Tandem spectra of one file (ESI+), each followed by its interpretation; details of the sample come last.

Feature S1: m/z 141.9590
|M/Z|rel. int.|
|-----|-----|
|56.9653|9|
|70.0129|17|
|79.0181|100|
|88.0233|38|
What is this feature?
No annotation. Observed at 165 s.

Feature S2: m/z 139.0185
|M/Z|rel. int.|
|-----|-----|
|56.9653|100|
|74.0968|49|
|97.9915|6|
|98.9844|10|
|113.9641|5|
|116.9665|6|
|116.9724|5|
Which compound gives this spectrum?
Unassigned. Observed at 166 s.

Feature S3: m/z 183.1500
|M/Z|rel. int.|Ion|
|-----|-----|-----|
|57.0704|12|C4H9+|
|72.0812|100|C4H10N+|
|73.0845|5||
|100.0759|14|C5H10NO+|
|156.1386|9|C9H18NO+|
What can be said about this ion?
The ion is C10H19N2O+. Observed at 169 s.

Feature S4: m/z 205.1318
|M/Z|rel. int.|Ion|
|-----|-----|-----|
|113.9642|7||
|116.0533|19||
|116.0709|9||
|130.0505|34||
|146.0605|10||
|175.0319|7||
|178.1208|72|C9H17NNaO+|
|179.1241|10||
|188.0713|11||
|205.1319|100|C10H18N2NaO+ precursor|
Annotation?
C10H18N2NaO+; most likely C10H18N2O as [M+Na]+. No structure assigned. This ion alone may not settle the call. Observed at 169 s.

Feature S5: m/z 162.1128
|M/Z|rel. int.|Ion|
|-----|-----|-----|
|72.0448|20|C3H6NO+|
|72.0812|100|C4H10N+|
|84.9599|15||
|86.0603|11|C4H8NO+|
|100.0246|10||
|116.0710|33|C5H10NO2+|
|116.9666|9||
|139.9828|22||
|140.0305|10||
|162.1128|42|C7H16NO3+ precursor|
Which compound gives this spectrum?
The ion is C7H16NO3+. Observed at 176 s.

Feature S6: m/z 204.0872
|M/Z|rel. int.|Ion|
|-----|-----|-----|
|60.0449|61|C2H6NO+|
|72.0812|32|C4H10N+|
|84.0446|48|C4H6NO+|
|85.0287|100|C4H5O2+|
|116.0532|51||
|116.0709|44|C5H10NO2+|
|126.0555|88|C6H8NO2+|
|130.0504|71|C5H8NO3+|
|139.9828|99||
|204.0875|48|C8H14NO5+ precursor|
Which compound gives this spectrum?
The ion is C8H14NO5+. Observed at 184 s.
Possible structures for C8H15NO6 [M+H-H2O]+ (probability): N-Acetyl-glucopyranosylamine, CC(=O)NC1OC(CO)C(O)C(O)C1O (11%) | not listed (89%)

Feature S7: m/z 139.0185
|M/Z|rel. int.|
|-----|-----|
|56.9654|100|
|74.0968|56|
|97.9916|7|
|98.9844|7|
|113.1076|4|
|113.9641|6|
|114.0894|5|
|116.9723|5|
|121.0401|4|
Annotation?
Unknown. Observed at 187 s.

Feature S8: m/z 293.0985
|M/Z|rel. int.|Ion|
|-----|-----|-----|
|80.9481|5||
|86.0603|6|C4H8NO+|
|88.0395|5|C3H6NO2+|
|90.9768|13||
|114.0554|6|C5H8NO2+|
|132.0661|59|C5H10NO3+|
|160.0608|100|C6H10NO4+ (*CCN(CC(=O)O)CC(=O)O)|
|161.0640|7||
|293.0983|10|C10H17N2O8+ precursor|
Identity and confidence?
EDTA, C10H16N2O8, [M+H]+, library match (level 2). SMILES O=C(O)CN(CCN(CC(=O)O)CC(=O)O)CC(=O)O Regioisomers cannot be ruled out by MS2. Belongs to Organic acids and derivatives / Carboxylic acids and derivatives. Observed at 188 s.

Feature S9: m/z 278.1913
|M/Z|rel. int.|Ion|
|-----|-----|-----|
|80.9481|25||
|84.0810|13|C5H10N+|
|91.0544|54|C7H7+|
|104.1073|27||
|105.0703|44|C8H9+|
|117.0704|37|C9H9+|
|191.0863|17|C15H11+|
|221.0191|41||
|233.1330|55|C18H17+|
|278.1909|100|C20H24N+ precursor|
Which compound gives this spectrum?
The ion is C20H24N+. Observed at 189 s.

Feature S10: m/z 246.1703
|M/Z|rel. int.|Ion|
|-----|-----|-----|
|109.1016|100|C8H13+|
|110.1049|12||
|123.1173|24|C9H15+|
|124.0875|37||
|127.1123|71|C8H15O+|
|137.0968|17|C9H13O+|
|173.1179|23|C9H17O3+|
|179.1073|29|C11H15O2+|
|197.1182|73|C11H17O3+|
|211.1337|25|C12H19O3+|
What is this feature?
C12H24NO4+; most likely C12H20O4 as [M+NH4]+. No structure assigned. Likely class: Keto acids and derivatives. Observed at 198 s.

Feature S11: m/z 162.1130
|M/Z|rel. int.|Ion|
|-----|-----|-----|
|60.0813|14|C3H10N+|
|72.0448|22|C3H6NO+|
|72.0812|97|C4H10N+|
|86.0603|12|C4H8NO+|
|100.0246|16||
|103.0393|22|C4H7O3+|
|116.0711|34|C5H10NO2+|
|139.9829|25||
|140.0305|16||
|162.1128|100|C7H16NO3+ precursor|
What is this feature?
The ion is C7H16NO3+. Observed at 199 s.

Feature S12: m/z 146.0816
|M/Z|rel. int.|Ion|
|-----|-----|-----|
|58.0657|47|C3H8N+|
|72.0812|100|C4H10N+|
|81.0146|36||
|90.0198|20||
|100.0759|18|C5H10NO+|
|102.0553|28|C4H8NO2+|
|116.0711|37|C5H10NO2+|
|118.0656|16||
|123.9649|24||
|130.0505|22|C5H8NO3+|
Annotation?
C6H12NO3+; most likely C6H11NO3 as [M+H]+. No structure assigned. Likely class: Carboxylic acids and derivatives. Observed at 203 s.
Possible structures for C6H11NO3 [M+H]+ (probability): N-Isobutyrylglycine, CC(C)C(=O)NCC(=O)O (6%) | N-butyrylglycine, CCCC(=O)NCC(=O)O (4%) | 2-acetamidobutanoic acid, CCC(NC(C)=O)C(=O)O (3%) | not listed (87%)

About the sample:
Organism: Mus musculus
Instrument: Q Exactive
Preparation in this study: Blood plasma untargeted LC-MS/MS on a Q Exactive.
Material: blood plasma
Time: 10 weeks
Dataset: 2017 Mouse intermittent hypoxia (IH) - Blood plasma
